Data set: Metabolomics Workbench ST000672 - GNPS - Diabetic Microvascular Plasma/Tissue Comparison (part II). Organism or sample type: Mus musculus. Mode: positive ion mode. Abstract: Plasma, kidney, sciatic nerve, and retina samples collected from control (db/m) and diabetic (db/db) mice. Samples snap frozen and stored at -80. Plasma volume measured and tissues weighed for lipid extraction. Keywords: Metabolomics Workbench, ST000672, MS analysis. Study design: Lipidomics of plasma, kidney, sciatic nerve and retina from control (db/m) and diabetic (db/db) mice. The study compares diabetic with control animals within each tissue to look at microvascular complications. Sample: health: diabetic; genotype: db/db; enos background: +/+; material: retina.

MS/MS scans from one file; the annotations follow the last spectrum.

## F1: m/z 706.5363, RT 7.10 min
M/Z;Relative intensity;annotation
706.536;100;precursor
184.073;22;C5H15NO4P+
565.523;12;C36H69O4+
361.271;2;
385.270;1;C18H42O6P+
704.290;1;
563.539;1;
385.283;1;
564.553;1;
125.002;1;
## F2: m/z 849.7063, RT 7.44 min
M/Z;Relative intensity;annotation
762.597;100;C42H85NO8P+ loss of C5H13N
791.622;26;C43H88N2O8P+ loss of C4H10
184.073;14;C5H15NO4P+
790.623;5;
708.593;3;
664.621;3;
788.612;2;
811.591;1;
185.076;1;
810.588;1;
## F3: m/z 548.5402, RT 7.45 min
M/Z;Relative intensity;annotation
548.538;100;precursor
264.269;67;C18H34N+
530.526;13;C36H68NO+ loss of H2O
282.278;9;C18H36NO+
252.267;7;C17H34N+
284.295;3;C18H38NO+
518.523;2;
211.209;2;
419.357;1;
81.069;1;
247.232;1;
## F4: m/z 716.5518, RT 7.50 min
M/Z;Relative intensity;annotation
716.557;100;precursor
339.290;26;C21H39O3+
378.278;12;
575.537;9;C38H71O3+
325.273;6;C20H37O3+
184.072;5;C5H15NO4P+
609.256;4;
392.284;3;
601.509;2;
293.283;2;C20H37O+
462.296;2;C23H45NO6P+
100.112;1;C6H14N+
356.978;1;
601.534;1;C36H74O4P+
353.301;1;
280.298;1;C19H38N+
575.570;1;
369.017;1;
## F5: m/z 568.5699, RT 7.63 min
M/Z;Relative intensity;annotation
568.566;100;precursor
550.553;76;C36H72NO2+ loss of H2O
284.296;15;C18H38NO+
266.278;9;
532.542;7;C36H70NO+ loss of 2 H2O
551.377;2;
302.307;1;
414.262;1;
264.279;1;
254.298;1;
## F6: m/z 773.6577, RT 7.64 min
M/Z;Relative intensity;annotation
773.647;100;precursor
632.564;53;
184.072;17;C5H15NO4P+
762.606;5;
631.563;3;
771.165;1;
341.302;1;
342.315;1;
764.595;1;
## F7: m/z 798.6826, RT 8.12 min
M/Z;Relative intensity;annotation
391.283;100;C24H39O4+
780.667;43;C47H90NO7+ loss of H2O
149.024;24;C8H5O3+
618.614;22;C41H80NO2+
798.692;21;
739.466;12;
279.158;11;C16H23O4+
264.271;10;C18H34N+
167.033;7;C8H7O4+
261.152;6;
784.587;6;
184.073;6;
600.614;6;
784.557;5;
755.499;5;
754.561;4;
497.391;4;
782.556;4;
## F8: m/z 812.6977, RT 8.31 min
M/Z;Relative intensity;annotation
794.685;100;C48H92NO7+ loss of H2O
812.692;45;precursor
632.633;45;C42H82NO2+
264.269;21;C18H34N+
614.623;14;C42H80NO+
650.642;6;C42H84NO3+
753.537;3;
282.279;2;
627.535;2;
616.640;2;
602.623;2;
629.547;2;
252.269;2;
368.391;1;
## F9: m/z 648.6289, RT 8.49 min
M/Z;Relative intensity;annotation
630.617;100;C42H80NO2+ loss of H2O
264.267;30;C18H34N+
648.625;28;precursor
262.252;11;C18H32N+
612.607;8;C42H78NO+ loss of 2 H2O
282.277;5;C18H36NO+
600.609;3;
631.560;3;
252.268;2;
280.263;2;
## F10: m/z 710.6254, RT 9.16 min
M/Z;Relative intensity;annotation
710.628;100;precursor
411.345;23;C25H47O4+
493.422;19;C31H57O4+
465.391;19;C29H53O4+
692.690;18;
577.519;13;C37H69O4+
467.410;13;C29H55O4+
437.361;12;C27H49O4+
439.379;10;C27H51O4+
549.479;9;C34H63NO4+•
521.458;9;C33H61O4+
367.196;4;
495.440;3;C31H59O4+
544.376;3;
674.687;2;
523.464;2;
674.662;2;
342.337;1;C21H44NO2+
## F11: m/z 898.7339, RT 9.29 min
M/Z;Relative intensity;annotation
898.725;100;precursor
553.459;15;C37H61O3+
881.703;12;C59H93O5+ loss of NH3
385.276;4;
811.596;4;
863.689;4;C59H91O4+ loss of H2O + NH3
184.073;3;C9H12O4+•
761.493;1;
311.240;1;
791.565;1;
715.619;1;C46H83O5+
773.539;1;
761.514;1;
479.421;1;C34H55O+
293.233;1;C15H33O5+
789.637;1;
742.566;1;
## F12: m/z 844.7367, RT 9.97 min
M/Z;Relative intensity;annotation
844.737;100;precursor
573.487;25;C37H65O4+
571.471;15;C37H63O4+
547.471;15;C35H63O4+
549.486;14;C35H65O4+
827.704;11;
599.501;7;C39H67O4+
575.501;6;C37H67O4+
545.455;6;C35H61O4+
601.517;2;C39H69O4+
809.698;2;C53H93O5+ loss of H2O + NH3
261.220;1;C18H29O+
311.260;1;
842.038;1;
313.274;1;
237.222;1;
337.273;1;
317.248;1;
## F13: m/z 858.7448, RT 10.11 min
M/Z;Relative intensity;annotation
858.751;100;precursor
561.487;13;C36H65O4+
841.723;8;C54H97O6+ loss of NH3
601.518;7;C39H69O4+
573.488;6;C37H65O4+
559.470;6;C36H63O4+
563.499;6;C36H67O4+
587.496;6;
599.500;5;C39H67O4+
575.499;5;
585.487;5;C38H65O4+
673.515;2;
763.506;2;
793.558;1;
799.511;1;
207.998;1;
840.825;1;
589.508;1;
## F14: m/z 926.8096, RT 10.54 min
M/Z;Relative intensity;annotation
926.812;100;precursor
605.548;10;C39H73O4+
909.785;10;C59H105O6+ loss of NH3
625.516;9;C41H69O4+
579.534;9;C37H71O4+
653.544;9;
627.533;5;C41H71O4+
577.518;2;C37H69O4+
603.530;2;
313.256;1;
580.535;1;
287.237;1;C20H31O+
341.305;1;C21H41O3+
339.287;1;C21H39O3+
599.500;1;C39H67O4+
581.539;1;
203.179;1;C15H23+
629.545;1;
## F15: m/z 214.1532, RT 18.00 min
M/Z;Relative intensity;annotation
214.155;100;precursor
197.129;65;C10H17N2O2+ loss of NH3
127.087;41;C6H11N2O+ loss of C4H9NO
113.034;26;C4H5N2O2+
155.081;25;C7H11N2O2+ loss of C3H9N
85.040;22;C3H5N2O+
172.988;4;
172.108;4;C7H14N3O2+ loss of C3H6
60.084;4;
197.081;4;
88.116;3;
172.133;3;C9H18NO2+ loss of CH2N2
131.080;3;
127.034;2;
114.066;2;
195.958;2;
140.993;2;
141.005;2;

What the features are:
F1 (706.5363): Ion formula C38H77NO8P+; adduct and structure open. Likely class: Glycerophospholipids. Estimated probability 1.00.
F2 (849.7063): Ion formula C47H98N2O8P+; adduct and structure open. Estimated probability 0.96.
F3 (548.5402): ceramide; Cer 18:1;O2/18:0; C36H71NO3; [M+H-H2O]+.
F4 (716.5518): The ion is best explained as C40H79NO7P+.
F5 (568.5699): Likely formula C36H73NO3 ([M+H]+, ion C36H74NO3+). Likely class: Sphingolipids. Estimated probability 0.99.
F6 (773.6577): Lipid SM 39:1;O2 (C44H89N2O6P, [M+H]+); chains and positions are not fixed. Estimated probability 0.95.
F7 (798.6826): Likely formula C47H91NO8 ([M+H]+, ion C47H92NO8+).
F8 (812.6977): Ion formula C48H94NO8+; adduct and structure open. Likely class: Sphingolipids. Estimated probability 1.00.
F9 (648.6289): Ion formula C42H82NO3+; adduct and structure open. Likely class: Sphingolipids. Estimated probability 1.00.
F10 (710.6254): Ion formula C43H84NO6+; adduct and structure open. Likely class: Glycerolipids. Estimated probability 0.99.
F11 (898.7339): Ion formula C59H96NO5+; adduct and structure open. Likely class: Glycerolipids. Estimated probability 0.99.
F12 (844.7367): Ion formula C53H98NO6+; adduct and structure open. Likely class: Glycerolipids. Estimated probability 1.00.
F13 (858.7448): Likely formula C54H96O6 ([M+NH4]+, ion C54H100NO6+). Likely class: Glycerolipids. Estimated probability 0.98.
F14 (926.8096): Likely formula C59H104O6 ([M+NH4]+, ion C59H108NO6+). Likely class: Glycerolipids.
F15 (214.1532): Tentative composition C10H20N3O2+. Estimated probability 0.74.
